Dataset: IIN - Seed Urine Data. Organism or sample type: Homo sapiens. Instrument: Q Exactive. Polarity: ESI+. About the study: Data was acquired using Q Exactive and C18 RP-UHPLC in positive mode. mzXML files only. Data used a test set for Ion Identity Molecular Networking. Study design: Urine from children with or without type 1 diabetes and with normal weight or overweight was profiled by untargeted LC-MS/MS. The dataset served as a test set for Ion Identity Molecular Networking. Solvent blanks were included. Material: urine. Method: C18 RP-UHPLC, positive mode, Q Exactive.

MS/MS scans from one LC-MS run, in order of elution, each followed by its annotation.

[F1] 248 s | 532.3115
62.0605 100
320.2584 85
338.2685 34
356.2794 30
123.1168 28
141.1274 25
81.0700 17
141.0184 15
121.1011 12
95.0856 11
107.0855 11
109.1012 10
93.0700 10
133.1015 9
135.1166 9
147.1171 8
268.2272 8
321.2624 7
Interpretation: Ion formula C26H46NO10+; adduct and structure open.
Peak assignments: 356.2794: C20H38NO4+ loss of C6H8O6 | 338.2685: C20H36NO3+ loss of C6H10O7 | 320.2584: C20H34NO2+ | 268.2272: C16H30NO2+ | 147.1171: C11H15+ | 141.1274: C9H17O+ | 141.0184: C6H5O4+ | 135.1166: C10H15+ | 133.1015: C10H13+ | 123.1168: C9H15+ | 121.1011: C9H13+ | 109.1012: C8H13+ | 107.0855: C8H11+ | 95.0856: C7H11+ | 93.0700: C7H9+ | 81.0700: C6H9+ | 62.0605: C2H8NO+

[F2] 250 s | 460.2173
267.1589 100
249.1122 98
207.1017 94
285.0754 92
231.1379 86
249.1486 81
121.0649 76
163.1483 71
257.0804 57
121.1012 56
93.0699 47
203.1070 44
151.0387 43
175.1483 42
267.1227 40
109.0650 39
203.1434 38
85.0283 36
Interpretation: C21H34NO10+; most likely C21H30O10 as [M+NH4]+. No structure assigned.
Peak assignments: 267.1589: C15H23O4+ loss of C6H11NO6 | 267.1227: C14H19O5+ loss of C7H15NO5 | 249.1486: C15H21O3+ | 249.1122: C14H17O4+ | 231.1379: C15H19O2+ | 207.1017: C12H15O3+ | 203.1434: C14H19O+ | 203.1070: C13H15O2+ | 175.1483: C13H19+ | 163.1483: C12H19+ | 151.0387: C8H7O3+ | 121.1012: C9H13+ | 121.0649: C8H9O+ | 109.0650: C7H9O+ | 93.0699: C7H9+ | 85.0283: C4H5O2+

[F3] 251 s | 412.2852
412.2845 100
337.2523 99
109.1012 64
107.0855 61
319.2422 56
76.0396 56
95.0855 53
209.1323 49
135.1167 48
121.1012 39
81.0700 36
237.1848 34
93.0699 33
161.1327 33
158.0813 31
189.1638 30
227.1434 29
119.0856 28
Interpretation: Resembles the [M+H-2H2O]+ spectrum of glycodeoxycholic acid (CC(CCC(=O)NCC(=O)O)C1CCC2C3CCC4CC(O)CCC4(C)C3CC(O)C12C, m/z 414.3003); the precursor differs by -H2. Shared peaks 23, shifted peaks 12. Ion formula C26H38NO3+. The scaffold is a hypothesis.
Peak assignments: 412.2845: precursor | 337.2523: C24H33O+ loss of C2H5NO2 | 319.2422: C24H31+ loss of C2H7NO3 | 227.1434: C16H19O+ loss of C10H19NO2 | 209.1323: C16H17+ | 161.1327: C12H17+ | 158.0813: C7H12NO3+ | 135.1167: C10H15+ | 121.1012: C9H13+ | 119.0856: C9H11+ | 109.1012: C8H13+ | 107.0855: C8H11+ | 95.0855: C7H11+ | 93.0699: C7H9+ | 81.0700: C6H9+ | 76.0396: C2H6NO2+

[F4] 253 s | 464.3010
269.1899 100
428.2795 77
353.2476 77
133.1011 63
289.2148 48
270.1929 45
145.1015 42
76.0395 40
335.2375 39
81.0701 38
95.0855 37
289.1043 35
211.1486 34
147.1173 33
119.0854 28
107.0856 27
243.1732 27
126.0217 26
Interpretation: C26H42NO6+; most likely C26H41NO6 as [M+H]+. No structure assigned. Likely class: Steroids and steroid derivatives.
Peak assignments: 428.2795: C26H38NO4+ loss of 2 H2O | 353.2476: C24H33O2+ loss of C2H9NO4 | 335.2375: C24H31O+ loss of C2H11NO5 | 289.2148: C19H29O2+ loss of C7H13NO4 | 269.1899: C19H25O+ loss of C7H17NO5 | 243.1732: C17H23O+ | 211.1486: C16H19+ | 147.1173: C11H15+ | 145.1015: C11H13+ | 133.1011: C10H13+ | 119.0854: C9H11+ | 107.0856: C8H11+ | 95.0855: C7H11+ | 81.0701: C6H9+ | 76.0395: C2H6NO2+

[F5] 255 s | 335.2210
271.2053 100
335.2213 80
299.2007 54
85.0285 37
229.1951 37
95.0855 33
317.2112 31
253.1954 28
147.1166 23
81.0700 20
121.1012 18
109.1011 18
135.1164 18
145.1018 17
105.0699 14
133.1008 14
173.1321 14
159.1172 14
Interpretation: Ion formula C20H31O4+; adduct and structure open.
Peak assignments: 335.2213: precursor | 317.2112: C20H29O3+ loss of H2O | 299.2007: C20H27O2+ loss of 2 H2O | 271.2053: C19H27O+ loss of CH2O2 + H2O | 253.1954: C19H25+ loss of CH6O4 | 229.1951: C17H25+ loss of C3H6O4 | 173.1321: C13H17+ loss of C7H14O4 | 159.1172: C12H15+ loss of C8H16O4 | 147.1166: C11H15+ loss of C9H16O4 | 145.1018: C11H13+ loss of C9H18O4 | 135.1164: C10H15+ | 133.1008: C10H13+ | 121.1012: C9H13+ | 109.1011: C8H13+ | 105.0699: C8H9+ | 95.0855: C7H11+ | 85.0285: C4H5O2+ | 81.0700: C6H9+

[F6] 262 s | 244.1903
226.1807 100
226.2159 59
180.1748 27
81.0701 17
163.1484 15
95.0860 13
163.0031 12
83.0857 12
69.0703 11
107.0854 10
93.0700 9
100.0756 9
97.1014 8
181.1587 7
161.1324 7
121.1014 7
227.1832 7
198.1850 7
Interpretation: C13H26NO3+; most likely C13H25NO3 as [M+H]+. No structure assigned. Likely class: Fatty Acyls.
Peak assignments: 226.1807: C13H24NO2+ loss of H2O | 198.1850: C12H24NO+ loss of CH2O2 | 181.1587: C12H21O+ loss of CH5NO2 | 180.1748: C12H22N+ loss of CH2O2 + H2O | 163.1484: C12H19+ loss of CH7NO3 | 161.1324: C12H17+ loss of CH9NO3 | 121.1014: C9H13+ loss of C4H13NO3 | 107.0854: C8H11+ loss of C5H15NO3 | 100.0756: C5H10NO+ loss of C8H16O2 | 97.1014: C7H13+ loss of C6H13NO3 | 95.0860: C7H11+ loss of C6H15NO3 | 93.0700: C7H9+ loss of C6H17NO3 | 83.0857: C6H11+ loss of C7H15NO3 | 81.0701: C6H9+ loss of C7H17NO3 | 69.0703: C5H9+ loss of C8H17NO3
Chance of each structure for C13H25NO3 [M+H]+: 13-amino-13-oxotridecanoic acid, NC(=O)CCCCCCCCCCCC(=O)O (in silico): 0.21 | not listed: 0.79

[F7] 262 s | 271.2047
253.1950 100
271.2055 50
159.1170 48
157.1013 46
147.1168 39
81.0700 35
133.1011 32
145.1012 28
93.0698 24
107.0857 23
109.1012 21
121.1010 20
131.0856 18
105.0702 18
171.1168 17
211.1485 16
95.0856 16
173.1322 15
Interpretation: Ion formula C19H27O+; adduct and structure open. Likely class: Steroids and steroid derivatives.
Peak assignments: 271.2055: precursor | 253.1950: C19H25+ loss of H2O | 211.1485: C16H19+ loss of C3H8O | 173.1322: C13H17+ loss of C6H10O | 171.1168: C13H15+ loss of C6H12O | 159.1170: C12H15+ loss of C7H12O | 157.1013: C12H13+ loss of C7H14O | 147.1168: C11H15+ loss of C8H12O | 145.1012: C11H13+ loss of C8H14O | 133.1011: C10H13+ loss of C9H14O | 131.0856: C10H11+ loss of C9H16O | 121.1010: C9H13+ loss of C10H14O | 109.1012: C8H13+ loss of C11H14O | 107.0857: C8H11+ loss of C11H16O | 105.0702: C8H9+ loss of C11H18O | 95.0856: C7H11+ loss of C12H16O | 93.0698: C7H9+ loss of C12H18O | 81.0700: C6H9+ loss of C13H18O

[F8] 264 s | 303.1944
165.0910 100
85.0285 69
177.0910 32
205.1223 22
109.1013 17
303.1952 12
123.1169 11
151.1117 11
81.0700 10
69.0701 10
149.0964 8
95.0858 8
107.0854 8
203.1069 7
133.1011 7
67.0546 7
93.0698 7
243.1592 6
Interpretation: Ion formula C19H27O3+; adduct and structure open.
Peak assignments: 303.1952: precursor | 205.1223: C13H17O2+ loss of C6H10O | 203.1069: C13H15O2+ loss of C6H12O | 177.0910: C11H13O2+ loss of C8H14O | 165.0910: C10H13O2+ loss of C9H14O | 151.1117: C10H15O+ loss of C9H12O2 | 149.0964: C10H13O+ loss of C9H14O2 | 133.1011: C10H13+ loss of C9H14O3 | 123.1169: C9H15+ loss of C10H12O3 | 109.1013: C8H13+ loss of C11H14O3 | 107.0854: C8H11+ loss of C11H16O3 | 95.0858: C7H11+ | 93.0698: C7H9+ | 85.0285: C4H5O2+ | 81.0700: C6H9+ | 69.0701: C5H9+ | 67.0546: C5H7+

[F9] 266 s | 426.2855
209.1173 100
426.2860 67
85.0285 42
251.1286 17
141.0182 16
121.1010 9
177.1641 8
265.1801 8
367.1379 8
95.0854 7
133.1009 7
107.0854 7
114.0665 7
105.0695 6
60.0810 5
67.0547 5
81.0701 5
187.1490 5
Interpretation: Lipid: CAR 16:3;O2 (C23H39NO6, [M+H]+).
Peak assignments: 426.2860: precursor | 265.1801: C16H25O3+ loss of C7H15NO3 | 251.1286: C14H19O4+ loss of C9H21NO2 | 209.1173: C12H17O3+ | 187.1490: C14H19+ | 177.1641: C13H21+ | 141.0182: C6H5O4+ | 133.1009: C10H13+ | 121.1010: C9H13+ | 107.0854: C8H11+ | 105.0695: C8H9+ | 95.0854: C7H11+ | 85.0285: C4H5O2+ | 81.0701: C6H9+ | 67.0547: C5H7+ | 60.0810: C3H10N+

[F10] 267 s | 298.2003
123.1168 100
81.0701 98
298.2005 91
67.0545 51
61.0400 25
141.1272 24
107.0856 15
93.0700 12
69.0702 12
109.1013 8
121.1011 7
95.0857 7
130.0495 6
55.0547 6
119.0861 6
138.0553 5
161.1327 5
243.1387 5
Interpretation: Ion formula probably C16H28NO4+. Another ion of the same compound would help confirm this.
Peak assignments: 298.2005: precursor | 161.1327: C12H17+ loss of C4H11NO4 | 141.1272: C9H17O+ loss of C7H11NO3 | 138.0553: C7H8NO2+ loss of C9H20O2 | 130.0495: C5H8NO3+ loss of C11H20O | 123.1168: C9H15+ loss of C7H13NO4 | 121.1011: C9H13+ loss of C7H15NO4 | 119.0861: C9H11+ loss of C7H17NO4 | 109.1013: C8H13+ loss of C8H15NO4 | 107.0856: C8H11+ loss of C8H17NO4 | 95.0857: C7H11+ | 93.0700: C7H9+ | 81.0701: C6H9+ | 69.0702: C5H9+ | 67.0545: C5H7+ | 55.0547: C4H7+

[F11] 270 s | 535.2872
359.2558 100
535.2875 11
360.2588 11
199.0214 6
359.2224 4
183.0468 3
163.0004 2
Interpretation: C27H44NaO9+; most likely C27H44O9 as [M+Na]+. No structure assigned. Likely class: Steroids and steroid derivatives.
Peak assignments: 535.2875: precursor | 359.2558: C21H36NaO3+ loss of C6H8O6 | 359.2224: C22H31O4+ loss of C5H13NaO5 | 199.0214: C6H8NaO6+
Chance of each structure for C27H44O9 [M+Na]+: Pregnanetriol 3a-O-b-glucuronide, CC(O)C1(O)CCC2C3CCC4CC(OC5OC(C(=O)O)C(O)C(O)C5O)CCC4(C)C3CCC21C: 0.09 | CC(O)C1CCC2C3CC(O)C4CC(OC5OC(C(=O)O)C(O)C(O)C5O)CCC4(C)C3CCC12C: 0.04 | not listed: 0.87

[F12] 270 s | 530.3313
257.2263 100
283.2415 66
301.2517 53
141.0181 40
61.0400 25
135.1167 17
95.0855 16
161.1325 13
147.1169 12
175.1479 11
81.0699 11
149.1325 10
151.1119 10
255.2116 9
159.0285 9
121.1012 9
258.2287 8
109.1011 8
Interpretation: C27H48NO9+; most likely C27H44O9 as [M+NH4]+. No structure assigned. Likely class: Steroids and steroid derivatives.
Peak assignments: 301.2517: C21H33O+ | 283.2415: C21H31+ | 257.2263: C19H29+ | 255.2116: C19H27+ | 175.1479: C13H19+ | 161.1325: C12H17+ | 159.0285: C6H7O5+ | 151.1119: C10H15O+ | 149.1325: C11H17+ | 147.1169: C11H15+ | 141.0181: C6H5O4+ | 135.1167: C10H15+ | 121.1012: C9H13+ | 109.1011: C8H13+ | 95.0855: C7H11+ | 81.0699: C6H9+
Chance of each structure for C27H44O9 [M+NH4]+: Pregnanetriol 3a-O-b-glucuronide, CC(O)C1(O)CCC2C3CCC4CC(OC5OC(C(=O)O)C(O)C(O)C5O)CCC4(C)C3CCC21C: 0.36 | CC(O)C1CCC2C3CC(OC4OC(C(=O)O)C(O)C(O)C4O)C4CC(O)CCC4(C)C3CCC12C: 0.07 | CC(O)C1CCC2C3CC(O)C4CC(OC5OC(C(=O)O)C(O)C(O)C5O)CCC4(C)C3CCC12C: 0.06 | CC12CCC(O)CC1CCC1C2CCC2(C)C(C(CO)OC3OC(C(=O)O)C(O)C(O)C3O)CCC12: 0.04 | not listed: 0.47

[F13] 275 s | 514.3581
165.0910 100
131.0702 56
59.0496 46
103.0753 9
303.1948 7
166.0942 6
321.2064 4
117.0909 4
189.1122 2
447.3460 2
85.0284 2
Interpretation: C24H52NO10+; most likely C24H48O10 as [M+NH4]+. No structure assigned.
Peak assignments: 165.0910: C10H13O2+ | 131.0702: C6H11O3+ | 117.0909: C6H13O2+ | 103.0753: C5H11O2+ | 59.0496: C3H7O+
Chance of each structure for C24H48O10 [M+NH4]+: CC(O)COC(C)COC(C)COC(C)COC(C)COC(C)COC(C)COC(C)C(=O)O (in silico): 0.12 | CC(O)COC(C)COC(C)COC(C)C(=O)OC(C)COC(C)COC(C)COC(C)CO: 0.07 | CC(O)COC(C)COC(C)COC(C)COC(C)COC(C)COC(C)COCCC(=O)O: 0.04 | not listed: 0.77

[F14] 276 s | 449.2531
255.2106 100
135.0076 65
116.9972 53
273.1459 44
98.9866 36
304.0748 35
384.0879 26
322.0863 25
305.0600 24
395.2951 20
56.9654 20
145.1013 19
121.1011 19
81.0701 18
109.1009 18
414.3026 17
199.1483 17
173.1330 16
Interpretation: Ion formula C25H37O7+; adduct and structure open.
Peak assignments: 255.2106: C19H27+ loss of C6H10O7 | 199.1483: C15H19+ | 173.1330: C13H17+ | 145.1013: C11H13+ | 121.1011: C9H13+ | 109.1009: C8H13+ | 81.0701: C6H9+

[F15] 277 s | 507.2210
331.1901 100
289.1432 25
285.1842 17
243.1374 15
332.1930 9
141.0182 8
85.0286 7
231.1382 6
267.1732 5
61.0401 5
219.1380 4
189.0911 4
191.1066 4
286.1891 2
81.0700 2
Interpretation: Ion formula C26H35O10+; adduct and structure open.
Peak assignments: 331.1901: C20H27O4+ loss of C6H8O6 | 289.1432: C17H21O4+ | 285.1842: C19H25O2+ | 267.1732: C19H23O+ | 243.1374: C16H19O2+ | 231.1382: C15H19O2+ | 219.1380: C14H19O2+ | 189.0911: C12H13O2+ | 141.0182: C6H5O4+ | 85.0286: C4H5O2+

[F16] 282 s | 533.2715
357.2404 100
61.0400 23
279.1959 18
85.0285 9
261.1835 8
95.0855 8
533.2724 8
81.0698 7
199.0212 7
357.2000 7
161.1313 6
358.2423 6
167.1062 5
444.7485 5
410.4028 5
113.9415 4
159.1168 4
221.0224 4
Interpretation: C27H42NaO9+; most likely C27H42O9 as [M+Na]+. No structure assigned.
Peak assignments: 533.2724: precursor | 357.2404: C21H34NaO3+ loss of C6H8O6 | 279.1959: C17H27O3+ | 261.1835: C15H26NaO2+ | 199.0212: C6H8NaO6+ | 167.1062: C10H15O2+ | 95.0855: C7H11+ | 85.0285: C4H5O2+ | 81.0698: C6H9+

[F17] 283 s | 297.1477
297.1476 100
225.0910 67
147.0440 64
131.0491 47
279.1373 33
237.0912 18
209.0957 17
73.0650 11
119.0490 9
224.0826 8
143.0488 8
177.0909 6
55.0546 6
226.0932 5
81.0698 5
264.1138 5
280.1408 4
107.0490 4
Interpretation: Ion formula probably C19H21O3+.
Peak assignments: 297.1476: precursor | 279.1373: C19H19O2+ loss of H2O | 237.0912: C16H13O2+ loss of C3H8O | 225.0910: C15H13O2+ loss of C4H8O | 224.0826: C15H12O2+• | 209.0957: C15H13O+ loss of C4H8O2 | 177.0909: C11H13O2+ loss of C8H8O | 147.0440: C9H7O2+ loss of C10H14O | 143.0488: C10H7O+ loss of C9H14O2 | 131.0491: C9H7O+ loss of C10H14O2 | 119.0490: C8H7O+ loss of C11H14O2 | 107.0490: C7H7O+ loss of C12H14O2 | 81.0698: C6H9+ | 73.0650: C4H9O+ | 55.0546: C4H7+

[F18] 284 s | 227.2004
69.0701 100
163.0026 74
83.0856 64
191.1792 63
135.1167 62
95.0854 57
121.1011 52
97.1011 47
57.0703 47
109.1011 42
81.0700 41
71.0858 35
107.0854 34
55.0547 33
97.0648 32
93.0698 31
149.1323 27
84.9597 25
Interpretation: Ion formula C14H27O2+; adduct and structure open. Possibly formed in the source.
Peak assignments: 191.1792: C14H23+ loss of 2 H2O | 149.1323: C11H17+ loss of C3H10O2 | 121.1011: C9H13+ loss of C5H14O2 | 109.1011: C8H13+ loss of C6H14O2 | 107.0854: C8H11+ loss of C6H16O2 | 97.1011: C7H13+ loss of C7H14O2 | 97.0648: C6H9O+ loss of C8H18O | 95.0854: C7H11+ loss of C7H16O2 | 93.0698: C7H9+ loss of C7H18O2 | 83.0856: C6H11+ loss of C8H16O2 | 81.0700: C6H9+ loss of C8H18O2 | 71.0858: C5H11+ loss of C9H16O2 | 69.0701: C5H9+ loss of C9H18O2 | 57.0703: C4H9+ loss of C10H18O2 | 55.0547: C4H7+ loss of C10H20O2

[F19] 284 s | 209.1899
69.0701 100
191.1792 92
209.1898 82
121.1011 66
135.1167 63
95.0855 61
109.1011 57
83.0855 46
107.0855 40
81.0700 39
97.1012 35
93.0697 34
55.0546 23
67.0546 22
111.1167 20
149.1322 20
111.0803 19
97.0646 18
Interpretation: Ion formula C14H25O+; adduct and structure open. Likely class: Fatty Acyls.
Peak assignments: 209.1898: precursor | 191.1792: C14H23+ loss of H2O | 149.1322: C11H17+ loss of C3H8O | 135.1167: C10H15+ loss of C4H10O | 121.1011: C9H13+ loss of C5H12O | 111.1167: C8H15+ loss of C6H10O | 111.0803: C7H11O+ loss of C7H14 | 109.1011: C8H13+ loss of C6H12O | 107.0855: C8H11+ loss of C6H14O | 97.1012: C7H13+ loss of C7H12O | 97.0646: C6H9O+ loss of C8H16 | 95.0855: C7H11+ loss of C7H14O | 93.0697: C7H9+ loss of C7H16O | 83.0855: C6H11+ loss of C8H14O | 81.0700: C6H9+ loss of C8H16O | 69.0701: C5H9+ loss of C9H16O | 67.0546: C5H7+ loss of C9H18O | 55.0546: C4H7+ loss of C10H18O

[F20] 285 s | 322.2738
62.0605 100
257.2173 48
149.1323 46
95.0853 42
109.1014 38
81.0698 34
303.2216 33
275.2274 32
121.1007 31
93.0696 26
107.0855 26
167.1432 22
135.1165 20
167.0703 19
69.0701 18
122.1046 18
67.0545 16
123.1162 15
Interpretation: Lipid: NAE 18:3 (C20H35NO2, [M+H]+).
Peak assignments: 167.1432: C11H19O+ loss of C9H17NO | 149.1323: C11H17+ loss of C9H19NO2 | 135.1165: C10H15+ loss of C10H21NO2 | 123.1162: C9H15+ loss of C11H21NO2 | 121.1007: C9H13+ | 109.1014: C8H13+ | 107.0855: C8H11+ | 95.0853: C7H11+ | 93.0696: C7H9+ | 81.0698: C6H9+ | 69.0701: C5H9+ | 67.0545: C5H7+ | 62.0605: C2H8NO+

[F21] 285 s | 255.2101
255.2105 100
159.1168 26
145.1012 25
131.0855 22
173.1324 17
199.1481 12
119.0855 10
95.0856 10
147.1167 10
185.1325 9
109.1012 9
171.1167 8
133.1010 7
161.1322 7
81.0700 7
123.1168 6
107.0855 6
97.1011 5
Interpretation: Ion formula C19H27+; adduct and structure open.
Peak assignments: 255.2105: precursor | 199.1481: C15H19+ loss of C4H8 | 185.1325: C14H17+ loss of C5H10 | 173.1324: C13H17+ loss of C6H10 | 171.1167: C13H15+ loss of C6H12 | 161.1322: C12H17+ loss of C7H10 | 159.1168: C12H15+ loss of C7H12 | 147.1167: C11H15+ loss of C8H12 | 145.1012: C11H13+ loss of C8H14 | 133.1010: C10H13+ loss of C9H14 | 131.0855: C10H11+ loss of C9H16 | 123.1168: C9H15+ loss of C10H12 | 119.0855: C9H11+ loss of C10H16 | 109.1012: C8H13+ loss of C11H14 | 107.0855: C8H11+ loss of C11H16 | 97.1011: C7H13+ loss of C12H14 | 95.0856: C7H11+ loss of C12H16 | 81.0700: C6H9+ loss of C13H18

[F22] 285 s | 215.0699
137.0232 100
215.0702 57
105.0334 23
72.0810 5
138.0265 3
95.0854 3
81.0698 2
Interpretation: Ion formula C13H11O3+; adduct and structure open. Likely class: Benzene and substituted derivatives.
Peak assignments: 215.0702: precursor | 137.0232: C7H5O3+ loss of C6H6 | 105.0334: C7H5O+ loss of C6H6O2

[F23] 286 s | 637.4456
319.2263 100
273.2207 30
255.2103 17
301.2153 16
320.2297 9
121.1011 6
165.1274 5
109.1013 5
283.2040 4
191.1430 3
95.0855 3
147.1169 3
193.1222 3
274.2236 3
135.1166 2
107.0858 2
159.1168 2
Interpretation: Ion formula C40H61O6+; adduct and structure open.
Peak assignments: 319.2263: C20H31O3+ | 301.2153: C20H29O2+ | 273.2207: C19H29O+ | 255.2103: C19H27+ | 165.1274: C11H17O+ | 121.1011: C9H13+ | 109.1013: C8H13+

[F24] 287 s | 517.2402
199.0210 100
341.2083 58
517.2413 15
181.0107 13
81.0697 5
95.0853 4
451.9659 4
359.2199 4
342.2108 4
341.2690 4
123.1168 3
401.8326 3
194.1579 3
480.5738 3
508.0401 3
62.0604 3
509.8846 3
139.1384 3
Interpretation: C26H38NaO9+; most likely C26H38O9 as [M+Na]+. No structure assigned.
Peak assignments: 517.2413: precursor | 341.2083: C20H30NaO3+ loss of C6H8O6 | 199.0210: C6H8NaO6+ | 181.0107: C6H6NaO5+ | 95.0853: C7H11+ | 81.0697: C6H9+

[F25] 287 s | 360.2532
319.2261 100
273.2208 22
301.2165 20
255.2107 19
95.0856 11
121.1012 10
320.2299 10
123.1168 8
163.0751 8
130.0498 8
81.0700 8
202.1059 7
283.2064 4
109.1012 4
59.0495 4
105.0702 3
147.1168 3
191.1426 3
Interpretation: Ion formula C22H34NO3+; adduct and structure open.
Peak assignments: 319.2261: C20H31O3+ loss of C2H3N | 301.2165: C20H29O2+ loss of C2H5NO | 273.2208: C19H29O+ loss of C3H5NO2 | 255.2107: C19H27+ loss of C3H7NO3 | 163.0751: C10H11O2+ loss of C12H23NO | 130.0498: C5H8NO3+ | 123.1168: C9H15+ | 121.1012: C9H13+ | 95.0856: C7H11+ | 81.0700: C6H9+

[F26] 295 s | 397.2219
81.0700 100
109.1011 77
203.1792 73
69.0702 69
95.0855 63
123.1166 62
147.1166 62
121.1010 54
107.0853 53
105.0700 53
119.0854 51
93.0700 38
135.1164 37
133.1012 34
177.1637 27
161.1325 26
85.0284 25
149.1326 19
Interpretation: Ion formula C21H33O7+; adduct and structure open.
Peak assignments: 203.1792: C15H23+ loss of C6H10O7 | 177.1637: C13H21+ | 161.1325: C12H17+ | 149.1326: C11H17+ | 147.1166: C11H15+ | 135.1164: C10H15+ | 133.1012: C10H13+ | 123.1166: C9H15+ | 121.1010: C9H13+ | 119.0854: C9H11+ | 109.1011: C8H13+ | 107.0853: C8H11+ | 105.0700: C8H9+ | 95.0855: C7H11+ | 93.0700: C7H9+ | 85.0284: C4H5O2+ | 81.0700: C6H9+ | 69.0702: C5H9+

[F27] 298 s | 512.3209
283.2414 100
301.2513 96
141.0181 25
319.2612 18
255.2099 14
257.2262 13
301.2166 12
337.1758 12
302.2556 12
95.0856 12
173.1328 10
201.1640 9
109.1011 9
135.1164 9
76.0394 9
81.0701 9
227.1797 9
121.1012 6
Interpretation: C27H46NO8+; most likely C27H42O8 as [M+NH4]+. No structure assigned. Likely class: Steroids and steroid derivatives.
Peak assignments: 301.2513: C21H33O+ | 301.2166: C20H29O2+ | 283.2414: C21H31+ | 257.2262: C19H29+ | 255.2099: C19H27+ | 227.1797: C17H23+ | 201.1640: C15H21+ | 173.1328: C13H17+ | 141.0181: C6H5O4+ | 135.1164: C10H15+ | 121.1012: C9H13+ | 109.1011: C8H13+ | 95.0856: C7H11+ | 81.0701: C6H9+
Chance of each structure for C27H42O8 [M+NH4]+: CC(=O)C1CCC2C3CCC4CC(OC5OC(C(=O)O)C(O)C(O)C5O)CCC4(C)C3CCC12C (in silico): 0.19 | not listed: 0.81

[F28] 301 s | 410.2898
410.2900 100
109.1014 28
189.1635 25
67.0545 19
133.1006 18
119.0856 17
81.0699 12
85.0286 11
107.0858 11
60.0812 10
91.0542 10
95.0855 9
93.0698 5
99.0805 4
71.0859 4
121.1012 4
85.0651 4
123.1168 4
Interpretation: Ion formula C23H40NO5+; adduct and structure open.
Peak assignments: 410.2900: precursor | 189.1635: C14H21+ | 133.1006: C10H13+ | 123.1168: C9H15+ | 121.1012: C9H13+ | 119.0856: C9H11+ | 109.1014: C8H13+ | 107.0858: C8H11+ | 99.0805: C6H11O+ | 95.0855: C7H11+ | 93.0698: C7H9+ | 91.0542: C7H7+ | 85.0651: C5H9O+ | 85.0286: C4H5O2+ | 81.0699: C6H9+ | 71.0859: C5H11+ | 67.0545: C5H7+ | 60.0812: C3H10N+

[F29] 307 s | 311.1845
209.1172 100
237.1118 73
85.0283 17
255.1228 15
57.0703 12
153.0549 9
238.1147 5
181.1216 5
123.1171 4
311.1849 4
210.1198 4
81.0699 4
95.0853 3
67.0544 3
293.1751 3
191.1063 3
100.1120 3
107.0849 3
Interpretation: Ion formula probably C17H27O5+.
Peak assignments: 311.1849: precursor | 255.1228: C13H19O5+ loss of C4H8 | 237.1118: C13H17O4+ loss of C4H10O | 209.1172: C12H17O3+ loss of C5H10O2 | 181.1216: C11H17O2+ loss of C6H10O3 | 153.0549: C8H9O3+ loss of C9H18O2 | 123.1171: C9H15+ loss of C8H12O5 | 85.0283: C4H5O2+ | 57.0703: C4H9+
